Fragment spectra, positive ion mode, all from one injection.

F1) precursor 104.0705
53.9980 7
56.0497 100 C3H6N+ (CH4O2 lost)
57.0336 8 C3H5O+ (CH5NO lost)
57.0572 6
58.0653 53 C3H8N+ (CH2O2 lost)
72.0444 15 C3H6NO+ (CH4O lost)
74.0601 12 C3H8NO+ (CH2O lost)
86.0601 13 C4H8NO+ (H2O lost)
87.0679 14
104.0706 51 precursor
What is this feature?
Ion formula C4H10NO2+; adduct and structure open. tR 20.1 min.

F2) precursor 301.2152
81.0698 3 C6H9+
95.0855 4 C7H11+
107.0855 3 C8H11+
109.1012 4 C8H13+
119.0855 3 C9H11+
121.1011 4 C9H13+
123.1166 3 C9H15+
133.1010 7 C10H13+
135.1167 3 C10H15+
137.1324 21 C10H17+
145.1010 3 C11H13+
147.1167 4 C11H15+
159.1167 3 C12H15+
165.9777 2
171.1164 3 C13H15+
173.1322 7 C13H17+
185.1324 3 C14H17+
199.1476 2 C15H19+
231.1378 3 C15H19O2+ (C5H10 lost)
241.1581 2 C17H21O+ (C3H8O lost)
241.1947 3 C18H25+ (C2H4O2 lost)
245.1529 3 C16H21O2+ (C4H8 lost)
255.2109 7 C19H27+ (CH2O2 lost)
259.1686 3 C17H23O2+ (C3H6 lost)
273.2205 3 C19H29O+ (CO lost)
283.1685 7
283.2053 9 C20H27O+ (H2O lost)
301.2153 100 precursor
Annotation?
Ion formula C20H29O2+; adduct and structure open. tR 19.8 min.

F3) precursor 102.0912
56.0496 3 C3H6N+ (C2H6O lost)
57.0699 1 C4H9+ (CH3NO lost)
58.0653 13 C3H8N+ (C2H4O lost)
72.0808 2 C4H10N+ (CH2O lost)
74.0600 9 C3H8NO+ (C2H4 lost)
74.0964 12 C4H12N+ (CO lost)
84.0807 1 C5H10N+ (H2O lost)
85.0285 2
87.0677 1
102.0913 100 precursor
Which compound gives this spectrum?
Ion formula C5H12NO+; adduct and structure open. tR 20.1 min.

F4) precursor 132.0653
50.0311 2
54.9034 3
56.0496 5 C3H6N+ (C2H4O3 lost)
57.0336 27 C3H5O+ (C2H5NO2 lost)
58.0288 7 C2H4NO+ (C3H6O2 lost)
58.0652 5 C3H8N+ (C2H2O3 lost)
69.9429 3
84.0443 10 C4H6NO+ (CH4O2 lost)
86.0601 8 C4H8NO+ (CH2O2 lost)
118.9672 4
119.9752 3
132.0655 100 precursor
Best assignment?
Ion formula C5H10NO3+; adduct and structure open. tR 19.3 min.

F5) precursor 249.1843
69.0698 8 C5H9+
81.0698 9 C6H9+
95.0855 15 C7H11+
107.0855 10 C8H11+
109.1011 14 C8H13+
119.0854 11 C9H11+
121.1011 13 C9H13+
133.1008 17 C10H13+
135.1169 7 C10H15+
147.1167 13 C11H15+
149.1324 8 C11H17+
150.0674 10 C9H10O2+•
161.0959 84 C11H13O+ (C5H12O lost)
161.1326 9 C12H17+ (C4H8O2 lost)
165.1270 7 C11H17O+ (C5H8O lost)
173.1322 8 C13H17+ (C3H8O2 lost)
175.1117 7 C12H15O+ (C4H10O lost)
175.1480 8 C13H19+ (C3H6O2 lost)
189.1274 10 C13H17O+ (C3H8O lost)
189.1637 31 C14H21+ (C2H4O2 lost)
193.1222 10 C12H17O2+ (C4H8 lost)
203.1428 8 C14H19O+ (C2H6O lost)
203.1797 20 C15H23+ (CH2O2 lost)
207.1739 8 C14H23O+ (C2H2O lost)
231.1378 9
231.1741 70 C16H23O+ (H2O lost)
231.2104 11
249.1844 100 precursor
Best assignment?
Ion formula C16H25O2+; adduct and structure open. tR 19.9 min.

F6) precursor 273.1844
57.0700 2 C4H9+
71.0855 2 C5H11+
81.0698 2 C6H9+
83.0853 2 C6H11+
95.0854 3 C7H11+
109.1012 3 C8H13+
111.0440 6 C6H7O2+
115.0751 3 C6H11O2+
121.1010 2 C9H13+
129.0180 2
129.0546 2
143.0702 8
145.1011 2 C11H13+
147.1166 3 C11H15+
157.1010 2 C12H13+
159.1169 3 C12H15+
161.0806 4
173.1326 2 C13H17+
185.1324 2 C14H17+ (C4H8O2 lost)
187.1481 3 C14H19+ (C4H6O2 lost)
199.1481 3 C15H19+ (C3H6O2 lost)
207.0422 3
213.1635 3 C16H21+ (C2H4O2 lost)
215.1797 3 C16H23+ (C2H2O2 lost)
227.1790 15 C17H23+ (CH2O2 lost)
255.1738 35 C18H23O+ (H2O lost)
255.2097 7
273.1840 100 precursor
What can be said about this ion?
Ion formula C18H25O2+; adduct and structure open. tR 19.8 min.

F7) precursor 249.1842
81.0700 10 C6H9+
83.0855 6 C6H11+
95.0855 14 C7H11+
107.0856 11 C8H11+
109.1012 13 C8H13+
119.0854 11 C9H11+
121.1011 12 C9H13+
123.1168 7 C9H15+
133.1011 14 C10H13+
135.1167 9 C10H15+
147.1167 15 C11H15+
149.1323 7 C11H17+
150.0675 9 C9H10O2+•
161.0960 68 C11H13O+ (C5H12O lost)
161.1323 10 C12H17+ (C4H8O2 lost)
175.1480 11 C13H19+ (C3H6O2 lost)
187.1482 7 C14H19+ (C2H6O2 lost)
189.1274 7 C13H17O+ (C3H8O lost)
189.1637 33 C14H21+ (C2H4O2 lost)
191.1429 6 C13H19O+ (C3H6O lost)
193.1223 10 C12H17O2+ (C4H8 lost)
203.1430 6 C14H19O+ (C2H6O lost)
203.1793 23 C15H23+ (CH2O2 lost)
213.1636 10 C16H21+ (2 H2O lost)
231.1381 6
231.1741 65 C16H23O+ (H2O lost)
231.2108 9
249.1845 100 precursor
What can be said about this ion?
Ion formula C16H25O2+; adduct and structure open. tR 19.4 min.

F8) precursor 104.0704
56.0496 100 C3H6N+ (CH4O2 lost)
58.0653 46 C3H8N+ (CH2O2 lost)
71.0968 4
72.0446 8 C3H6NO+ (CH4O lost)
86.0601 12 C4H8NO+ (H2O lost)
87.0680 16
104.0706 48 precursor
Annotation?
Ion formula C4H10NO2+; adduct and structure open. tR 19.9 min.

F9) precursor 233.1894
81.0698 5 C6H9+
95.0855 13 C7H11+
107.0853 8 C8H11+
109.1012 10 C8H13+
113.0961 13 C7H13O+
119.0856 10 C9H11+
121.0283 6
121.1013 9 C9H13+
123.0804 5 C8H11O+
123.1169 5 C9H15+
133.1011 7 C10H13+
135.1169 8 C10H15+ (C6H10O lost)
138.9944 9
145.1010 9 C11H13+ (C5H12O lost)
147.1168 5 C11H15+ (C5H10O lost)
149.1324 6 C11H17+ (C5H8O lost)
159.1168 12 C12H15+ (C4H10O lost)
161.1324 7 C12H17+ (C4H8O lost)
173.1326 13 C13H17+ (C3H8O lost)
175.1481 12 C13H19+ (C3H6O lost)
177.1274 8 C12H17O+ (C4H8 lost)
187.1481 14 C14H19+ (C2H6O lost)
189.1635 10 C14H21+ (C2H4O lost)
191.1430 33 C13H19O+ (C3H6 lost)
191.1792 5 C14H23+ (C2H2O lost)
215.1425 12
215.1794 29 C16H23+ (H2O lost)
233.1898 100 precursor
Identity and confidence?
Ion formula C16H25O+; adduct and structure open. tR 19.4 min.

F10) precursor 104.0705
56.0496 100 C3H6N+ (CH4O2 lost)
57.0337 6 C3H5O+ (CH5NO lost)
58.0653 54 C3H8N+ (CH2O2 lost)
69.0838 5
72.0445 9 C3H6NO+ (CH4O lost)
74.0599 7 C3H8NO+ (CH2O lost)
86.0601 15 C4H8NO+ (H2O lost)
87.0680 13
104.0705 56 precursor
Which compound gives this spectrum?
Ion formula C4H10NO2+; adduct and structure open. tR 19.5 min.

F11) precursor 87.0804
53.0023 3
54.9526 3
55.0544 100 C4H7+ (CH4O lost)
59.0493 7 C3H7O+ (C2H4 lost)
69.0699 29 C5H9+ (H2O lost)
71.0688 4
83.9295 4
87.0805 70 precursor
Which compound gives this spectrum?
Ion C5H11O+, likely [M+H]+ of C5H10O; structure open. tR 19.5 min.
Chance of each structure for C5H10O [M+H]+: Pentanal, CCCCC=O: 0.06 | 2-Pentanone, CCCC(C)=O: 0.05 | Isovaleraldehyde, CC(C)CC=O: 0.05 | other: 0.84

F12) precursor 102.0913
53.9477 1
56.0497 3 C3H6N+ (C2H6O lost)
57.0337 1 C3H5O+ (C2H7N lost)
57.0700 1 C4H9+ (CH3NO lost)
58.0653 14 C3H8N+ (C2H4O lost)
60.0444 1 C2H6NO+ (C3H6 lost)
72.0807 2 C4H10N+ (CH2O lost)
74.0600 8 C3H8NO+ (C2H4 lost)
74.0963 7 C4H12N+ (CO lost)
77.1080 1
84.0445 1
84.0811 1 C5H10N+ (H2O lost)
85.0284 4
102.0913 100 precursor
Which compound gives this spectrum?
Ion formula C5H12NO+; adduct and structure open. tR 19.4 min.

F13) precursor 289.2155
69.0699 8 C5H9+
81.0699 9 C6H9+
95.0855 16 C7H11+
107.0856 13 C8H11+
109.1011 20 C8H13+
119.0854 10 C9H11+
121.1012 12 C9H13+
123.1168 13 C9H15+
133.1012 13 C10H13+
135.1166 18 C10H15+
145.1009 8 C11H13+
147.1166 13 C11H15+
149.1326 10 C11H17+
159.1168 9 C12H15+
161.1320 12 C12H17+
173.1326 9 C13H17+
187.1482 10 C14H19+
201.1637 9 C15H21+ (C4H8O2 lost)
215.1787 12 C16H23+ (C3H6O2 lost)
229.1584 9 C16H21O+ (C3H8O lost)
229.1948 21 C17H25+ (C2H4O2 lost)
243.1741 12 C17H23O+ (C2H6O lost)
243.2102 20 C18H27+ (CH2O2 lost)
253.1946 9 C19H25+ (2 H2O lost)
271.1687 19
271.2052 29 C19H27O+ (H2O lost)
271.2413 10
289.2153 100 precursor
What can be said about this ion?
Ion formula C19H29O2+; adduct and structure open. tR 19.6 min.

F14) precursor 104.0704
56.0497 100 C3H6N+ (CH4O2 lost)
58.0653 59 C3H8N+ (CH2O2 lost)
72.0444 15 C3H6NO+ (CH4O lost)
74.0601 9 C3H8NO+ (CH2O lost)
86.0601 16 C4H8NO+ (H2O lost)
87.0679 13
95.8661 5
104.0705 56 precursor
Which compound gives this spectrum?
Ion formula C4H10NO2+; adduct and structure open. tR 19.7 min.

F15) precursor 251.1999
59.0493 12 C3H7O+
81.0699 17 C6H9+
83.0854 14 C6H11+
95.0855 40 C7H11+
107.0855 17 C8H11+
109.1012 29 C8H13+
121.1009 24 C9H13+
123.1167 17 C9H15+
135.1167 21 C10H15+
137.0962 24 C9H13O+
137.1323 14 C10H17+
149.1324 19 C11H17+
155.1066 30 C9H15O2+ (C7H12 lost)
167.0853 16
173.1324 12 C13H17+ (C3H10O2 lost)
175.1479 15 C13H19+ (C3H8O2 lost)
177.1272 16 C12H17O+ (C4H10O lost)
191.1428 27 C13H19O+ (C3H8O lost)
191.1794 54 C14H23+ (C2H4O2 lost)
195.0804 25
195.1157 14
205.1951 19 C15H25+ (CH2O2 lost)
209.1322 21
215.1792 21 C16H23+ (2 H2O lost)
223.0753 26
233.1535 16
233.1896 61 C16H25O+ (H2O lost)
251.2001 100 precursor
Best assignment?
Ion C16H27O2+, likely [M+H]+ of C16H26O2; structure open. tR 19.6 min.
Chance of each structure for C16H26O2 [M+H]+: Sclareolide, CC1(C)CCCC2(C)C1CCC1(C)OC(=O)CC12: 0.35 | CC1CCC2=C(CCCC2(C)C)C1(C)CC(=O)O: 0.06 | CC1CCC2C(C)(C)CCCC23OC(=O)CC13C: 0.05 | CC1CCC2C(C)(C)CCCC23CC(=O)OC13C: 0.05 | CC1CC2C(C)(C)CCCC2(C)C2CC(=O)OC12: 0.04 | other: 0.45

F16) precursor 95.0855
55.0544 15 C4H7+ (C3H4 lost)
65.0387 2
67.0543 59 C5H7+ (C2H4 lost)
69.9650 2
77.8739 2
93.0669 2
93.0698 9
95.0855 100 precursor
Which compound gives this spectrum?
Ion formula C7H11+; adduct and structure open. tR 19.4 min.

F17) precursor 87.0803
53.0023 3
55.0544 100 C4H7+ (CH4O lost)
56.0250 2
59.0493 3
69.0699 17 C5H9+ (H2O lost)
70.9753 2
87.0804 63 precursor
Annotation?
Ion C5H11O+, likely [M+H]+ of C5H10O; structure open. Likely class: Organooxygen compounds. tR 20.0 min.
Chance of each structure for C5H10O [M+H]+: Pentanal, CCCCC=O: 0.06 | 2-Pentanone, CCCC(C)=O: 0.05 | Isovaleraldehyde, CC(C)CC=O: 0.05 | other: 0.84

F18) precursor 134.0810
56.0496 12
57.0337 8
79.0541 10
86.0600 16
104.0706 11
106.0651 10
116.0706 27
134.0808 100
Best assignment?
Not annotated. tR 19.7 min.

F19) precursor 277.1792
69.0699 6 C5H9+
81.0698 9 C6H9+
95.0854 13 C7H11+
107.0854 9 C8H11+
109.1012 12 C8H13+
121.1011 8 C9H13+
123.1168 13 C9H15+
135.0805 14 C9H11O+
135.1168 11 C10H15+
147.1168 7 C11H15+
149.1323 8 C11H17+
161.0959 5 C11H13O+
161.1323 6 C12H17+
163.1481 7 C12H19+
175.1483 6 C13H19+
189.1636 5 C14H21+ (C3H4O3 lost)
199.1484 7 C15H19+ (C2H6O3 lost)
203.1426 8 C14H19O+ (C3H6O2 lost)
203.1791 6 C15H23+ (C2H2O3 lost)
217.1590 8 C15H21O+ (C2H4O2 lost)
217.1950 12
227.1430 9 C16H19O+ (CH6O2 lost)
231.2107 9
241.1944 6
245.1533 20 C16H21O2+ (CH4O lost)
259.1691 12 C17H23O2+ (H2O lost)
259.2049 11
277.1789 100 precursor
What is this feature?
Ion formula C17H25O3+; adduct and structure open. tR 19.6 min.

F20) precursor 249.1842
81.0697 9 C6H9+
93.0698 9 C7H9+
95.0856 12 C7H11+
105.0698 8 C8H9+
107.0853 9 C8H11+
109.1013 16 C8H13+
119.0854 8 C9H11+
121.1010 13 C9H13+
123.1166 8 C9H15+
133.1011 14 C10H13+
135.1166 8 C10H15+
147.1164 13 C11H15+
150.0674 13 C9H10O2+•
161.0960 77 C11H13O+ (C5H12O lost)
161.1324 10 C12H17+ (C4H8O2 lost)
173.1322 8 C13H17+ (C3H8O2 lost)
175.1114 9 C12H15O+ (C4H10O lost)
175.1478 9 C13H19+ (C3H6O2 lost)
189.1273 9 C13H17O+ (C3H8O lost)
189.1636 33 C14H21+ (C2H4O2 lost)
193.1222 12 C12H17O2+ (C4H8 lost)
203.1796 21 C15H23+ (CH2O2 lost)
207.1166 9
213.1636 10 C16H21+ (2 H2O lost)
231.1373 7
231.1741 71 C16H23O+ (H2O lost)
231.2097 11
249.1844 100 precursor
What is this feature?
Ion formula C16H25O2+; adduct and structure open. tR 19.6 min.

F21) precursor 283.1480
57.0700 10 C4H9+
69.0700 3
81.0698 3
83.0853 2
95.0854 5 C7H11+
97.1011 2
109.1012 4 C8H13+
114.9613 100 H4O3PS+
121.1009 2
133.1010 2
146.9880 2
157.1010 3
159.1169 3
171.0238 98 C4H12O3PS+
171.1165 3
183.1167 4
195.1166 3
209.1325 3
213.1637 2
223.0755 2
223.1477 5
227.1060 2
237.1637 5
241.1573 3
255.1738 5
255.2101 2
265.1580 6
265.1944 6
Annotation?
Ion C12H28O3PS+, likely [M+H]+ of C12H27O3PS; structure open. tR 19.5 min.
Chance of each structure for C12H27O3PS [M+H]+: CCCCOP(=S)(OCCCC)OCCCC: 0.12 | 1-[butoxy(butylsulfanyl)phosphoryl]oxybutane, CCCCOP(=O)(OCCCC)SCCCC: 0.10 | CC(C)COP(=O)(OCC(C)C)SCC(C)C: 0.05 | other: 0.73

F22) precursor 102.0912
56.0496 2 C3H6N+ (C2H6O lost)
58.0652 12 C3H8N+ (C2H4O lost)
60.0807 1 C3H10N+ (C2H2O lost)
72.0807 2 C4H10N+ (CH2O lost)
74.0600 9 C3H8NO+ (C2H4 lost)
74.0964 8 C4H12N+ (CO lost)
84.0446 1
84.0807 2 C5H10N+ (H2O lost)
85.0285 3
88.1025 1
91.1094 1
102.0913 100 precursor
Identity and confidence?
Ion formula C5H12NO+; adduct and structure open. tR 19.8 min.

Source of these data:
Mass spectrometer: Q Exactive HF
Sample: material: river surface water; setting: river, Luxembourg monitoring; method: LC-HRMS Q Exactive HF, positive mode; extract: solid-phase extraction (HLB disk), acetonitrile/water 10:90
Data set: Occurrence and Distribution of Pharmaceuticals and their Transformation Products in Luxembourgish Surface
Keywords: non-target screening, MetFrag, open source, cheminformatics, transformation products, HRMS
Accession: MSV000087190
